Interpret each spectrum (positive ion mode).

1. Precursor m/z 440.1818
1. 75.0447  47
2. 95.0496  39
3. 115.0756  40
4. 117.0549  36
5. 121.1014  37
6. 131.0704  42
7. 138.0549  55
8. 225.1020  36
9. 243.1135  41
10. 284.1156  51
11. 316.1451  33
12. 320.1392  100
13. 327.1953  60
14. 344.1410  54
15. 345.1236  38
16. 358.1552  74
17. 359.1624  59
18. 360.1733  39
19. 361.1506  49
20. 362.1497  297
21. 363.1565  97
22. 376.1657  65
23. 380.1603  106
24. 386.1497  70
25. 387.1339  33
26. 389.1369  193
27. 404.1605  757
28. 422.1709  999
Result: Likely formula C23H25N3O6 ([M+H]+, ion C23H26N3O6+). Likely class: Tetrapyrroles and derivatives. Observed at 7.5 min.
Peak assignments: m/z 422.1709 C23H24N3O5+ (H2O lost); m/z 404.1605 C23H22N3O4+ (2 H2O lost); m/z 389.1369 C22H19N3O4+•; m/z 386.1497 C23H20N3O3+ (3 H2O lost); m/z 380.1603 C21H22N3O4+ (C2H4O2 lost); m/z 376.1657 C22H22N3O3+ (CH2O2 + H2O lost); m/z 362.1497 C21H20N3O3+ (C2H6O3 lost); m/z 358.1552 C22H20N3O2+ (CH6O4 lost); m/z 320.1392 C19H18N3O2+ (C4H8O4 lost); m/z 243.1135 C14H15N2O2+ (C9H11NO4 lost); m/z 138.0549 C7H8NO2+; m/z 131.0704 C6H11O3+; m/z 115.0756 C6H11O2+; m/z 75.0447 C3H7O2+

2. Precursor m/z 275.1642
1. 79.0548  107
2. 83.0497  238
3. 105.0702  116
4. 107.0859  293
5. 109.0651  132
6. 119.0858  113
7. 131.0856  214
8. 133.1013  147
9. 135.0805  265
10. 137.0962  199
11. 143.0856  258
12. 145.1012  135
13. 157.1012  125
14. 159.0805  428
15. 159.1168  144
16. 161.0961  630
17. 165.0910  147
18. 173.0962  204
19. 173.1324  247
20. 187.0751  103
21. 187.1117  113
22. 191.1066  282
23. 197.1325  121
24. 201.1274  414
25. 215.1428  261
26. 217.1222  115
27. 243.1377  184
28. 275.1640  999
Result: The ion is C17H23O3+. Observed at 7.5 min.
Peak assignments: m/z 275.1640 C17H23O3+ precursor; m/z 243.1377 C16H19O2+ (CH4O lost); m/z 217.1222 C14H17O2+ (C3H6O lost); m/z 215.1428 C15H19O+ (C2H4O2 lost); m/z 201.1274 C14H17O+ (C3H6O2 lost); m/z 197.1325 C15H17+ (C2H6O3 lost); m/z 191.1066 C12H15O2+ (C5H8O lost); m/z 187.1117 C13H15O+ (C4H8O2 lost); m/z 187.0751 C12H11O2+ (C5H12O lost); m/z 173.1324 C13H17+ (C4H6O3 lost); m/z 173.0962 C12H13O+ (C5H10O2 lost); m/z 165.0910 C10H13O2+ (C7H10O lost); m/z 161.0961 C11H13O+ (C6H10O2 lost); m/z 159.1168 C12H15+ (C5H8O3 lost); m/z 159.0805 C11H11O+ (C6H12O2 lost); m/z 157.1012 C12H13+ (C5H10O3 lost); m/z 143.0856 C11H11+ (C6H12O3 lost); m/z 137.0962 C9H13O+ (C8H10O2 lost); m/z 131.0856 C10H11+ (C7H12O3 lost); m/z 119.0858 C9H11+ (C8H12O3 lost); m/z 109.0651 C7H9O+ (C10H14O2 lost); m/z 107.0859 C8H11+ (C9H12O3 lost); m/z 105.0702 C8H9+ (C9H14O3 lost); m/z 83.0497 C5H7O+ (C12H16O2 lost); m/z 79.0548 C6H7+ (C11H16O3 lost)

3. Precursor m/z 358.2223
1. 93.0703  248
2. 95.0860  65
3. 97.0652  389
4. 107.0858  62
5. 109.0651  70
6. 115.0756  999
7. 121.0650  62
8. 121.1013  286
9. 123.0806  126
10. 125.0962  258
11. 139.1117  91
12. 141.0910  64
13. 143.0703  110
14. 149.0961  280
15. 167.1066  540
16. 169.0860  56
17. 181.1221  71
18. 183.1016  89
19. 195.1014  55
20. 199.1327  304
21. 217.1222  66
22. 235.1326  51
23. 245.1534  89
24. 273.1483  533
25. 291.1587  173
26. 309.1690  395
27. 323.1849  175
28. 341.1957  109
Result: The ion is C18H32NO6+. Observed at 7.5 min.
Peak assignments: m/z 341.1957 C18H29O6+ (NH3 lost); m/z 323.1849 C18H27O5+ (H2O + NH3 lost); m/z 309.1690 C17H25O5+ (CH7NO lost); m/z 291.1587 C17H23O4+ (CH9NO2 lost); m/z 273.1483 C17H21O3+ (CH11NO3 lost); m/z 245.1534 C16H21O2+ (C2H11NO4 lost); m/z 199.1327 C11H19O3+ (C7H13NO3 lost); m/z 195.1014 C11H15O3+ (C7H17NO3 lost); m/z 183.1016 C10H15O3+ (C8H17NO3 lost); m/z 181.1221 C11H17O2+ (C7H15NO4 lost); m/z 169.0860 C9H13O3+ (C9H19NO3 lost); m/z 167.1066 C10H15O2+ (C8H17NO4 lost); m/z 143.0703 C7H11O3+; m/z 141.0910 C8H13O2+; m/z 139.1117 C9H15O+; m/z 125.0962 C8H13O+; m/z 121.0650 C8H9O+; m/z 115.0756 C6H11O2+; m/z 109.0651 C7H9O+; m/z 107.0858 C8H11+; m/z 97.0652 C6H9O+; m/z 95.0860 C7H11+; m/z 93.0703 C7H9+

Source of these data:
Study organism: Bacillariophyta
Instrument: Q Exactive
Preparation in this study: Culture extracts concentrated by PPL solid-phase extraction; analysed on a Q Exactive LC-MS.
Extract: PPL solid-phase extraction
Data set: Non-targeted metabolomics of diatom culture extracts
Accession: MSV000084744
